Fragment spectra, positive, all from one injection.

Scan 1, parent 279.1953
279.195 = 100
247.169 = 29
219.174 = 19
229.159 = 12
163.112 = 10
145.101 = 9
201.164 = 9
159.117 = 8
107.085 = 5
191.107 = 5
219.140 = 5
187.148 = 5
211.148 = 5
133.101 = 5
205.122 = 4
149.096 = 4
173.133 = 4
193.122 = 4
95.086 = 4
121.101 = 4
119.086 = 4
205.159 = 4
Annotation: Ion formula C17H27O3+; adduct and structure open. tR 610 s.
Fragment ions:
  95.086: C7H11+ (loss of C10H16O3)
  107.085: C8H11+ (loss of C9H16O3)
  119.086: C9H11+ (loss of C8H16O3)
  149.096: C10H13O+ (loss of C7H14O2)
  159.117: C12H15+ (loss of C5H12O3)
  163.112: C11H15O+ (loss of C6H12O2)
  173.133: C13H17+ (loss of C4H10O3)
  187.148: C14H19+ (loss of C3H8O3)
  191.107: C12H15O2+ (loss of C5H12O)
  193.122: C12H17O2+ (loss of C5H10O)
  201.164: C15H21+ (loss of C2H6O3)
  205.122: C13H17O2+ (loss of C4H10O)
  205.159: C14H21O+ (loss of C3H6O2)
  211.148: C16H19+ (loss of CH8O3)
  219.174: C15H23O+ (loss of C2H4O2)
  229.159: C16H21O+ (loss of CH6O2)
  247.169: C16H23O2+ (loss of CH4O)
  279.195: precursor

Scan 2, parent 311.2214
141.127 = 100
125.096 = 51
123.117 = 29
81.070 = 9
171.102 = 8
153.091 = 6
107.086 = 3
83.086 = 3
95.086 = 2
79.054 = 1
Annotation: Ion formula probably C18H31O4+. tR 612 s.
Fragment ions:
  81.070: C6H9+
  123.117: C9H15+ (loss of C9H16O4)
  125.096: C8H13O+ (loss of C10H18O3)
  141.127: C9H17O+ (loss of C9H14O3)
  153.091: C9H13O2+ (loss of C9H18O2)
  171.102: C9H15O3+ (loss of C9H16O)

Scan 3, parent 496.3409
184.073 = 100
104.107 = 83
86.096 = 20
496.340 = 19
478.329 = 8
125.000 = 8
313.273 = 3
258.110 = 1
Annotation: Level 3: LPC 16:0 | C24H50NO7P | [M+H]+. tR 613 s.
Fragment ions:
  86.096: C5H12N+
  104.107: C5H14NO+
  125.000: C2H6O4P+
  184.073: C5H15NO4P+
  478.329: C24H49NO6P+ (loss of H2O)
  496.340: precursor

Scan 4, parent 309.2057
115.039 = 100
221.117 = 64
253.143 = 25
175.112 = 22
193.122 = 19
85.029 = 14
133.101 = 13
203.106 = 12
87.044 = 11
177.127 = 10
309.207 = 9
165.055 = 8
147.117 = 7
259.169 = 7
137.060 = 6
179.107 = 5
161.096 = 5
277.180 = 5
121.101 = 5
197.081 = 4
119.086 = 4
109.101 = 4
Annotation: Ion formula C18H29O4+; adduct and structure open. tR 615 s.
Fragment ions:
  85.029: C4H5O2+
  87.044: C4H7O2+
  109.101: C8H13+
  115.039: C5H7O3+ (loss of C13H22O)
  119.086: C9H11+ (loss of C9H18O4)
  137.060: C8H9O2+ (loss of C10H20O2)
  147.117: C11H15+ (loss of C7H14O4)
  161.096: C11H13O+ (loss of C7H16O3)
  165.055: C9H9O3+ (loss of C9H20O)
  175.112: C12H15O+ (loss of C6H14O3)
  177.127: C12H17O+ (loss of C6H12O3)
  179.107: C11H15O2+ (loss of C7H14O2)
  193.122: C12H17O2+ (loss of C6H12O2)
  197.081: C10H13O4+ (loss of C8H16)
  221.117: C13H17O3+ (loss of C5H12O)
  253.143: C14H21O4+ (loss of C4H8)
  259.169: C17H23O2+ (loss of CH6O2)
  277.180: C17H25O3+ (loss of CH4O)
  309.207: precursor

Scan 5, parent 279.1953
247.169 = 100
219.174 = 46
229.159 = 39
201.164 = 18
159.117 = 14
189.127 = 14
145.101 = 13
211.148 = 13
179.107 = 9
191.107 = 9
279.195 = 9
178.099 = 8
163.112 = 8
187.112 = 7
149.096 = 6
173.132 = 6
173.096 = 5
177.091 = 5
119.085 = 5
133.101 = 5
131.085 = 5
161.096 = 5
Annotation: Ion formula C17H27O3+; adduct and structure open. tR 615 s.
Fragment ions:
  119.085: C9H11+ (loss of C8H16O3)
  131.085: C10H11+ (loss of C7H16O3)
  149.096: C10H13O+ (loss of C7H14O2)
  159.117: C12H15+ (loss of C5H12O3)
  161.096: C11H13O+ (loss of C6H14O2)
  163.112: C11H15O+ (loss of C6H12O2)
  173.132: C13H17+ (loss of C4H10O3)
  177.091: C11H13O2+ (loss of C6H14O)
  179.107: C11H15O2+ (loss of C6H12O)
  189.127: C13H17O+ (loss of C4H10O2)
  191.107: C12H15O2+ (loss of C5H12O)
  201.164: C15H21+ (loss of C2H6O3)
  211.148: C16H19+ (loss of CH8O3)
  219.174: C15H23O+ (loss of C2H4O2)
  229.159: C16H21O+ (loss of CH6O2)
  247.169: C16H23O2+ (loss of CH4O)
  279.195: precursor

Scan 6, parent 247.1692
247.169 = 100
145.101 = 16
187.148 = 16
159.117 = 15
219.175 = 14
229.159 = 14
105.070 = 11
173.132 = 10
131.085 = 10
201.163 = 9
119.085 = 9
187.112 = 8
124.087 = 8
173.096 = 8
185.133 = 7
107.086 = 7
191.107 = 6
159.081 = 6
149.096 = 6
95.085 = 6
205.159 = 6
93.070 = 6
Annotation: Ion formula C16H23O2+; adduct and structure open. Co-elutes with scan 5, which gives this ion as a fragment: possibly formed in the source. tR 616 s.
Fragment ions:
  93.070: C7H9+ (loss of C9H14O2)
  95.085: C7H11+ (loss of C9H12O2)
  105.070: C8H9+ (loss of C8H14O2)
  107.086: C8H11+ (loss of C8H12O2)
  119.085: C9H11+ (loss of C7H12O2)
  131.085: C10H11+ (loss of C6H12O2)
  149.096: C10H13O+ (loss of C6H10O)
  159.081: C11H11O+ (loss of C5H12O)
  159.117: C12H15+ (loss of C4H8O2)
  173.096: C12H13O+ (loss of C4H10O)
  173.132: C13H17+ (loss of C3H6O2)
  185.133: C14H17+ (loss of C2H6O2)
  187.112: C13H15O+ (loss of C3H8O)
  187.148: C14H19+ (loss of C2H4O2)
  191.107: C12H15O2+ (loss of C4H8)
  201.163: C15H21+ (loss of CH2O2)
  205.159: C14H21O+ (loss of C2H2O)
  219.175: C15H23O+ (loss of CO)
  229.159: C16H21O+ (loss of H2O)
  247.169: precursor

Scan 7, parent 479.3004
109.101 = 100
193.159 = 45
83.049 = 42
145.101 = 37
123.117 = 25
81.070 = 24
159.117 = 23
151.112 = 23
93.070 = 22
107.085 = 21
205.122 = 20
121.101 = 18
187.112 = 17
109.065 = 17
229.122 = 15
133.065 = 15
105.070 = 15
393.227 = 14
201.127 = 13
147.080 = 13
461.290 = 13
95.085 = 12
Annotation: Ion formula C27H43O7+; adduct and structure open. tR 617 s.
Fragment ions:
  81.070: C6H9+
  83.049: C5H7O+
  93.070: C7H9+
  95.085: C7H11+
  105.070: C8H9+
  107.085: C8H11+
  109.065: C7H9O+
  109.101: C8H13+
  123.117: C9H15+
  133.065: C9H9O+
  147.080: C10H11O+
  151.112: C10H15O+
  159.117: C12H15+
  187.112: C13H15O+
  193.159: C13H21O+
  201.127: C14H17O+
  205.122: C13H17O2+
  229.122: C15H17O2+
  393.227: C22H33O6+ (loss of C5H10O)
  461.290: C27H41O6+ (loss of H2O)

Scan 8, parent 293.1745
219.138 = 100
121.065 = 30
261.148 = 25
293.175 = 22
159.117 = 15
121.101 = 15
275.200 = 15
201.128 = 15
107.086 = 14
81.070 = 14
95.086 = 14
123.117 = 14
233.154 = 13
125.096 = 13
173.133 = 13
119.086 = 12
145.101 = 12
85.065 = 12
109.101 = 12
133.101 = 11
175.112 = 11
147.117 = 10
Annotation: Ion formula C17H25O4+; adduct and structure open. tR 618 s.
Fragment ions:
  81.070: C6H9+
  85.065: C5H9O+
  95.086: C7H11+ (loss of C10H14O4)
  107.086: C8H11+ (loss of C9H14O4)
  109.101: C8H13+ (loss of C9H12O4)
  119.086: C9H11+ (loss of C8H14O4)
  121.065: C8H9O+ (loss of C9H16O3)
  123.117: C9H15+ (loss of C8H10O4)
  125.096: C8H13O+ (loss of C9H12O3)
  147.117: C11H15+ (loss of C6H10O4)
  159.117: C12H15+ (loss of C5H10O4)
  173.133: C13H17+ (loss of C4H8O4)
  175.112: C12H15O+ (loss of C5H10O3)
  201.128: C14H17O+ (loss of C3H8O3)
  219.138: C14H19O2+ (loss of C3H6O2)
  233.154: C15H21O2+ (loss of C2H4O2)
  261.148: C16H21O3+ (loss of CH4O)
  293.175: precursor

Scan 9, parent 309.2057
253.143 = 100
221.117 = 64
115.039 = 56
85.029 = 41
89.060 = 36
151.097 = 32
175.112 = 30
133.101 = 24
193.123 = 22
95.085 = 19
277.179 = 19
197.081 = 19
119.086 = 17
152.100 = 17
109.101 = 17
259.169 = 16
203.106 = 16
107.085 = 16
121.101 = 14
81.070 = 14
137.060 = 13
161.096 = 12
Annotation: Ion formula C18H29O4+; adduct and structure open. tR 620 s.
Fragment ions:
  81.070: C6H9+
  85.029: C4H5O2+
  95.085: C7H11+
  107.085: C8H11+
  109.101: C8H13+
  115.039: C5H7O3+ (loss of C13H22O)
  119.086: C9H11+ (loss of C9H18O4)
  137.060: C8H9O2+ (loss of C10H20O2)
  151.097: C6H15O4+ (loss of C12H14)
  161.096: C11H13O+ (loss of C7H16O3)
  175.112: C12H15O+ (loss of C6H14O3)
  193.123: C12H17O2+ (loss of C6H12O2)
  197.081: C10H13O4+ (loss of C8H16)
  221.117: C13H17O3+ (loss of C5H12O)
  253.143: C14H21O4+ (loss of C4H8)
  259.169: C17H23O2+ (loss of CH6O2)
  277.179: C17H25O3+ (loss of CH4O)

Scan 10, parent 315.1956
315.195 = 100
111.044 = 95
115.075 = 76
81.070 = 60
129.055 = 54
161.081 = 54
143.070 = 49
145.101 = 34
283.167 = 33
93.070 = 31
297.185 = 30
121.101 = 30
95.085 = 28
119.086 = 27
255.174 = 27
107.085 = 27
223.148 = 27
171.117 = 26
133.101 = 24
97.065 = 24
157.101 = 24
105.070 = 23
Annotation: Ion formula C20H27O3+; adduct and structure open. tR 621 s.
Fragment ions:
  81.070: C6H9+
  93.070: C7H9+
  95.085: C7H11+
  97.065: C6H9O+
  105.070: C8H9+
  107.085: C8H11+
  111.044: C6H7O2+
  115.075: C6H11O2+
  119.086: C9H11+ (loss of C11H16O3)
  129.055: C6H9O3+ (loss of C14H18)
  143.070: C7H11O3+ (loss of C13H16)
  157.101: C12H13+ (loss of C8H14O3)
  171.117: C13H15+ (loss of C7H12O3)
  223.148: C17H19+ (loss of C3H8O3)
  255.174: C18H23O+ (loss of C2H4O2)
  297.185: C20H25O2+ (loss of H2O)
  315.195: precursor

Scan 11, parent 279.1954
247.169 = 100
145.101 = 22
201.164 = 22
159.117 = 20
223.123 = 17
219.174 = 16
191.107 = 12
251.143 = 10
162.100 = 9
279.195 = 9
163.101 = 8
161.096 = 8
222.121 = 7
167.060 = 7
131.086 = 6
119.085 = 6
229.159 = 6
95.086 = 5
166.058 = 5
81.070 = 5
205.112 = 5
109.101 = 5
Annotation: Ion formula C17H27O3+; adduct and structure open. tR 621 s.
Fragment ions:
  81.070: C6H9+ (loss of C11H18O3)
  95.086: C7H11+ (loss of C10H16O3)
  109.101: C8H13+ (loss of C9H14O3)
  119.085: C9H11+ (loss of C8H16O3)
  131.086: C10H11+ (loss of C7H16O3)
  159.117: C12H15+ (loss of C5H12O3)
  161.096: C11H13O+ (loss of C6H14O2)
  191.107: C12H15O2+ (loss of C5H12O)
  201.164: C15H21+ (loss of C2H6O3)
  219.174: C15H23O+ (loss of C2H4O2)
  229.159: C16H21O+ (loss of CH6O2)
  247.169: C16H23O2+ (loss of CH4O)
  279.195: precursor

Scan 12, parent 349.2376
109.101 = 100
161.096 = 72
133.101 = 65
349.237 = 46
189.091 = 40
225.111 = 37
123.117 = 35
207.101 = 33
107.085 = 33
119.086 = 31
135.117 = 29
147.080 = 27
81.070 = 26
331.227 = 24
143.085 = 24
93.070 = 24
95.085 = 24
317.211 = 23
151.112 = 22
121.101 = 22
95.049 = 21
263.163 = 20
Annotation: Ion formula C21H33O4+; adduct and structure open. tR 624 s.
Fragment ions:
  81.070: C6H9+
  93.070: C7H9+
  95.049: C6H7O+
  95.085: C7H11+
  107.085: C8H11+
  109.101: C8H13+
  119.086: C9H11+
  123.117: C9H15+
  135.117: C10H15+
  143.085: C11H11+
  147.080: C10H11O+
  151.112: C10H15O+ (loss of C11H18O3)
  161.096: C11H13O+ (loss of C10H20O3)
  189.091: C12H13O2+ (loss of C9H20O2)
  207.101: C12H15O3+ (loss of C9H18O)
  225.111: C12H17O4+ (loss of C9H16)
  317.211: C20H29O3+ (loss of CH4O)
  331.227: C21H31O3+ (loss of H2O)
  349.237: precursor

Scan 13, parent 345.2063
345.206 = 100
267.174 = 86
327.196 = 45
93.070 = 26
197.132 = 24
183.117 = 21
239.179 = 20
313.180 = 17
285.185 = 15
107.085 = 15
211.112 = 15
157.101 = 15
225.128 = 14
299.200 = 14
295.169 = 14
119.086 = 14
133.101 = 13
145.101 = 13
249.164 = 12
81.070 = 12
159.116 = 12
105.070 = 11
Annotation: Ion formula C21H29O4+; adduct and structure open. tR 628 s.
Fragment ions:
  81.070: C6H9+
  93.070: C7H9+
  105.070: C8H9+
  107.085: C8H11+
  119.086: C9H11+
  157.101: C12H13+ (loss of C9H16O4)
  159.116: C12H15+ (loss of C9H14O4)
  183.117: C14H15+ (loss of C7H14O4)
  197.132: C15H17+ (loss of C6H12O4)
  211.112: C15H15O+ (loss of C6H14O3)
  225.128: C16H17O+ (loss of C5H12O3)
  239.179: C18H23+ (loss of C3H6O4)
  249.164: C19H21+ (loss of C2H8O4)
  267.174: C19H23O+ (loss of C2H6O3)
  285.185: C19H25O2+ (loss of C2H4O2)
  295.169: C20H23O2+ (loss of CH6O2)
  299.200: C20H27O2+ (loss of CH2O2)
  313.180: C20H25O3+ (loss of CH4O)
  327.196: C21H27O3+ (loss of H2O)
  345.206: precursor

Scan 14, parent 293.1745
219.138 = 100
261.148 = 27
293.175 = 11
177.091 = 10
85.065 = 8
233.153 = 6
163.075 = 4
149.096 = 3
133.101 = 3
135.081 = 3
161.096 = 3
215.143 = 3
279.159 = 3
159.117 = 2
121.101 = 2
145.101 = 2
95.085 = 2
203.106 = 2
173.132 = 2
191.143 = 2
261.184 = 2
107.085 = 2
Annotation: Ion formula C17H25O4+; adduct and structure open. tR 629 s.
Fragment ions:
  85.065: C5H9O+
  163.075: C10H11O2+ (loss of C7H14O2)
  177.091: C11H13O2+ (loss of C6H12O2)
  219.138: C14H19O2+ (loss of C3H6O2)
  233.153: C15H21O2+ (loss of C2H4O2)
  261.148: C16H21O3+ (loss of CH4O)
  293.175: precursor

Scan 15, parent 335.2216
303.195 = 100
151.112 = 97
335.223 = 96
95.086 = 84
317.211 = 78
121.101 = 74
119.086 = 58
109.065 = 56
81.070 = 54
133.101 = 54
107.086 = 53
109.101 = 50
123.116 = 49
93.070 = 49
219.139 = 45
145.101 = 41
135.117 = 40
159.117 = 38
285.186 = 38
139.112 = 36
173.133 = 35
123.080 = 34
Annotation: Ion formula C20H31O4+; adduct and structure open. tR 631 s.
Fragment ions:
  81.070: C6H9+
  93.070: C7H9+
  95.086: C7H11+
  107.086: C8H11+
  109.065: C7H9O+
  109.101: C8H13+
  119.086: C9H11+
  123.080: C8H11O+
  123.116: C9H15+
  135.117: C10H15+
  139.112: C9H15O+ (loss of C11H16O3)
  151.112: C10H15O+ (loss of C10H16O3)
  159.117: C12H15+ (loss of C8H16O4)
  173.133: C13H17+ (loss of C7H14O4)
  219.139: C14H19O2+ (loss of C6H12O2)
  285.186: C19H25O2+ (loss of CH6O2)
  303.195: C19H27O3+ (loss of CH4O)
  317.211: C20H29O3+ (loss of H2O)
  335.223: precursor

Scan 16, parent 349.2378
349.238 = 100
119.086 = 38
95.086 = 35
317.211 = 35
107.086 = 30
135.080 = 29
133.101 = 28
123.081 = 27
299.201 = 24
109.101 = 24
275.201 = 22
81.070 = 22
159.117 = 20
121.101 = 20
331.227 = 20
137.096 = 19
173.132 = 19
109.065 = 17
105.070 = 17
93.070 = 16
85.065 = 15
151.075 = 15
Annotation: Ion formula C21H33O4+; adduct and structure open. tR 632 s.
Fragment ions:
  81.070: C6H9+
  85.065: C5H9O+
  93.070: C7H9+
  95.086: C7H11+
  105.070: C8H9+
  107.086: C8H11+
  109.065: C7H9O+
  109.101: C8H13+
  119.086: C9H11+
  123.081: C8H11O+
  137.096: C9H13O+
  151.075: C9H11O2+ (loss of C12H22O2)
  159.117: C12H15+ (loss of C9H18O4)
  173.132: C13H17+ (loss of C8H16O4)
  275.201: C18H27O2+ (loss of C3H6O2)
  299.201: C20H27O2+ (loss of CH6O2)
  317.211: C20H29O3+ (loss of CH4O)
  331.227: C21H31O3+ (loss of H2O)
  349.238: precursor

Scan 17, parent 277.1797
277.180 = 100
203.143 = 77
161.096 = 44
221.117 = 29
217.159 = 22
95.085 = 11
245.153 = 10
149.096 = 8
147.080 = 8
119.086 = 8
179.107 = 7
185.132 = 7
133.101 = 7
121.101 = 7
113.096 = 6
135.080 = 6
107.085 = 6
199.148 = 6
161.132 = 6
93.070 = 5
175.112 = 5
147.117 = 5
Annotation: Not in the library, but it fragments like Terrecyclic Acid (C=C1C(=O)CC2C3CCC(C(=O)O)C12CC3(C)C) offset by +28.0313 = +C2H4. Ion C17H25O3+, neutral C17H24O3. The link is tentative. tR 632 s.
Fragment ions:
  93.070: C7H9+ (loss of C10H16O3)
  95.085: C7H11+ (loss of C10H14O3)
  107.085: C8H11+ (loss of C9H14O3)
  119.086: C9H11+ (loss of C8H14O3)
  147.080: C10H11O+ (loss of C7H14O2)
  147.117: C11H15+ (loss of C6H10O3)
  161.096: C11H13O+ (loss of C6H12O2)
  161.132: C12H17+ (loss of C5H8O3)
  175.112: C12H15O+ (loss of C5H10O2)
  179.107: C11H15O2+ (loss of C6H10O)
  185.132: C14H17+ (loss of C3H8O3)
  199.148: C15H19+ (loss of C2H6O3)
  203.143: C14H19O+ (loss of C3H6O2)
  217.159: C15H21O+ (loss of C2H4O2)
  221.117: C13H17O3+ (loss of C4H8)
  277.180: precursor

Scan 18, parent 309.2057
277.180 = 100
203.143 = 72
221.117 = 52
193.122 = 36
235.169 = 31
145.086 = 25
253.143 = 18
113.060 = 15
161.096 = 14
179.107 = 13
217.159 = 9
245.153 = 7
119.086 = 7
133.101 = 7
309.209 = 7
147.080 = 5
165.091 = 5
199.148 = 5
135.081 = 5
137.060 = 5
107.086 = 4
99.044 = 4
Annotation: Ion formula C18H29O4+; adduct and structure open. tR 633 s.
Fragment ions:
  99.044: C5H7O2+
  107.086: C8H11+
  113.060: C6H9O2+ (loss of C12H20O2)
  119.086: C9H11+ (loss of C9H18O4)
  137.060: C8H9O2+ (loss of C10H20O2)
  147.080: C10H11O+ (loss of C8H18O3)
  161.096: C11H13O+ (loss of C7H16O3)
  165.091: C10H13O2+ (loss of C8H16O2)
  179.107: C11H15O2+ (loss of C7H14O2)
  193.122: C12H17O2+ (loss of C6H12O2)
  199.148: C15H19+ (loss of C3H10O4)
  203.143: C14H19O+ (loss of C4H10O3)
  217.159: C15H21O+ (loss of C3H8O3)
  221.117: C13H17O3+ (loss of C5H12O)
  235.169: C15H23O2+ (loss of C3H6O2)
  245.153: C16H21O2+ (loss of C2H8O2)
  253.143: C14H21O4+ (loss of C4H8)
  277.180: C17H25O3+ (loss of CH4O)
  309.209: precursor

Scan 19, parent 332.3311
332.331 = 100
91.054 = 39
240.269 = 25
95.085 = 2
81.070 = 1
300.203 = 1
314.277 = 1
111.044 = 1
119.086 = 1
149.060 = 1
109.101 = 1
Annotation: Ion formula C23H42N+; adduct and structure open. tR 634 s.
Fragment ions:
  91.054: C7H7+
  95.085: C7H11+
  240.269: C16H34N+ (loss of C7H8)
  332.331: precursor

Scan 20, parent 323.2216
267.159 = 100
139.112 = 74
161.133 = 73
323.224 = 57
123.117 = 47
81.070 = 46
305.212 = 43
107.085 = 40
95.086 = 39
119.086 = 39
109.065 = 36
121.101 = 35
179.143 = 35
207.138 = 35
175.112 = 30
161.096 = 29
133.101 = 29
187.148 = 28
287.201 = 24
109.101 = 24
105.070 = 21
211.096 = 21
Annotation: No annotation. tR 635 s.

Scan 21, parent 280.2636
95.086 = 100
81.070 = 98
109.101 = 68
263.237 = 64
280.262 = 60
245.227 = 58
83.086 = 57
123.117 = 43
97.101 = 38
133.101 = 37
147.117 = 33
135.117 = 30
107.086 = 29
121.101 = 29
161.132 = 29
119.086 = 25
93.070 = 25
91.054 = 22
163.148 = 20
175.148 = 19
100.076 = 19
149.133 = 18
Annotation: Ion formula C18H34NO+; adduct and structure open. tR 637 s.
Fragment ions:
  81.070: C6H9+ (loss of C12H25NO)
  83.086: C6H11+ (loss of C12H23NO)
  91.054: C7H7+ (loss of C11H27NO)
  93.070: C7H9+ (loss of C11H25NO)
  95.086: C7H11+ (loss of C11H23NO)
  97.101: C7H13+ (loss of C11H21NO)
  100.076: C5H10NO+ (loss of C13H24)
  107.086: C8H11+ (loss of C10H23NO)
  109.101: C8H13+ (loss of C10H21NO)
  119.086: C9H11+ (loss of C9H23NO)
  123.117: C9H15+ (loss of C9H19NO)
  135.117: C10H15+ (loss of C8H19NO)
  147.117: C11H15+ (loss of C7H19NO)
  149.133: C11H17+ (loss of C7H17NO)
  163.148: C12H19+ (loss of C6H15NO)
  245.227: C18H29+ (loss of H2O + NH3)
  263.237: C18H31O+ (loss of NH3)
  280.262: precursor

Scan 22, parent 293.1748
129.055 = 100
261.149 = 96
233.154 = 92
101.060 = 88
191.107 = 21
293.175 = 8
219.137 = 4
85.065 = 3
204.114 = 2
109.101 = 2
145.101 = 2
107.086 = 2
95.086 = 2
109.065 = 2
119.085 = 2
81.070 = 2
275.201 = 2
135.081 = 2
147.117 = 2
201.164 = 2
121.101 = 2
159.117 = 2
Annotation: Ion formula C17H25O4+; adduct and structure open. tR 637 s.
Fragment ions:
  101.060: C5H9O2+ (loss of C12H16O2)
  129.055: C6H9O3+ (loss of C11H16O)
  191.107: C12H15O2+ (loss of C5H10O2)
  219.137: C14H19O2+ (loss of C3H6O2)
  233.154: C15H21O2+ (loss of C2H4O2)
  261.149: C16H21O3+ (loss of CH4O)
  293.175: precursor

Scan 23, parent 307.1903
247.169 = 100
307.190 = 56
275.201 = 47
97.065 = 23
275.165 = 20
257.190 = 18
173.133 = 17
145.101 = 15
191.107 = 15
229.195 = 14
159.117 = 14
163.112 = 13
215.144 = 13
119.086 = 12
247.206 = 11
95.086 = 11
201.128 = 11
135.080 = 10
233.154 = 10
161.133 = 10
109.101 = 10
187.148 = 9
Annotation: Ion formula C18H27O4+; adduct and structure open. tR 638 s.
Fragment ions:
  95.086: C7H11+
  97.065: C6H9O+
  109.101: C8H13+ (loss of C10H14O4)
  119.086: C9H11+ (loss of C9H16O4)
  159.117: C12H15+ (loss of C6H12O4)
  161.133: C12H17+ (loss of C6H10O4)
  163.112: C11H15O+ (loss of C7H12O3)
  173.133: C13H17+ (loss of C5H10O4)
  187.148: C14H19+ (loss of C4H8O4)
  191.107: C12H15O2+ (loss of C6H12O2)
  201.128: C14H17O+ (loss of C4H10O3)
  215.144: C15H19O+ (loss of C3H8O3)
  229.195: C17H25+ (loss of CH2O4)
  233.154: C15H21O2+ (loss of C3H6O2)
  247.169: C16H23O2+ (loss of C2H4O2)
  275.165: C17H23O3+ (loss of CH4O)
  307.190: precursor

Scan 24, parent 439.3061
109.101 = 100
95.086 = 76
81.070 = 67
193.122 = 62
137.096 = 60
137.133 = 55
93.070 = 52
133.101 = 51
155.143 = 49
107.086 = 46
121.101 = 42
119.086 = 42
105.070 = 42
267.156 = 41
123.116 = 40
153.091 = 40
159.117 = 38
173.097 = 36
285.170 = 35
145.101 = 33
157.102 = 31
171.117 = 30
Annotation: Ion formula C25H43O6+; adduct and structure open. tR 643 s.
Fragment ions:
  81.070: C6H9+
  93.070: C7H9+
  95.086: C7H11+
  105.070: C8H9+
  107.086: C8H11+
  109.101: C8H13+
  119.086: C9H11+
  123.116: C9H15+
  137.096: C9H13O+
  137.133: C10H17+
  153.091: C9H13O2+
  155.143: C10H19O+
  157.102: C12H13+
  159.117: C12H15+
  171.117: C13H15+
  173.097: C12H13O+
  193.122: C12H17O2+
  285.170: C15H25O5+ (loss of C10H18O)

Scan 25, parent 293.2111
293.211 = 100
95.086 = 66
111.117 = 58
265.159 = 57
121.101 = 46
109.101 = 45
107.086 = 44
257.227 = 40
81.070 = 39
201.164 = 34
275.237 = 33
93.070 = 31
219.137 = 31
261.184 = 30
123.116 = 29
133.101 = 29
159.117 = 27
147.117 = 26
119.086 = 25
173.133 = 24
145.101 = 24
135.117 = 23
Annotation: Ion formula C18H29O3+; adduct and structure open. tR 647 s.
Fragment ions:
  81.070: C6H9+
  93.070: C7H9+
  95.086: C7H11+ (loss of C11H18O3)
  107.086: C8H11+ (loss of C10H18O3)
  109.101: C8H13+ (loss of C10H16O3)
  111.117: C8H15+ (loss of C10H14O3)
  119.086: C9H11+ (loss of C9H18O3)
  123.116: C9H15+ (loss of C9H14O3)
  135.117: C10H15+ (loss of C8H14O3)
  147.117: C11H15+ (loss of C7H14O3)
  159.117: C12H15+ (loss of C6H14O3)
  173.133: C13H17+ (loss of C5H12O3)
  201.164: C15H21+ (loss of C3H8O3)
  219.137: C14H19O2+ (loss of C4H10O)
  261.184: C17H25O2+ (loss of CH4O)
  293.211: precursor

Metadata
Source given for the study: environmental samples
Acquired on: Q Exactive
This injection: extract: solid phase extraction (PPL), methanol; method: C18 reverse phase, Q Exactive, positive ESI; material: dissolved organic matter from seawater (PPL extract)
Dataset: Lab ETNP 2017 and 2018
MassIVE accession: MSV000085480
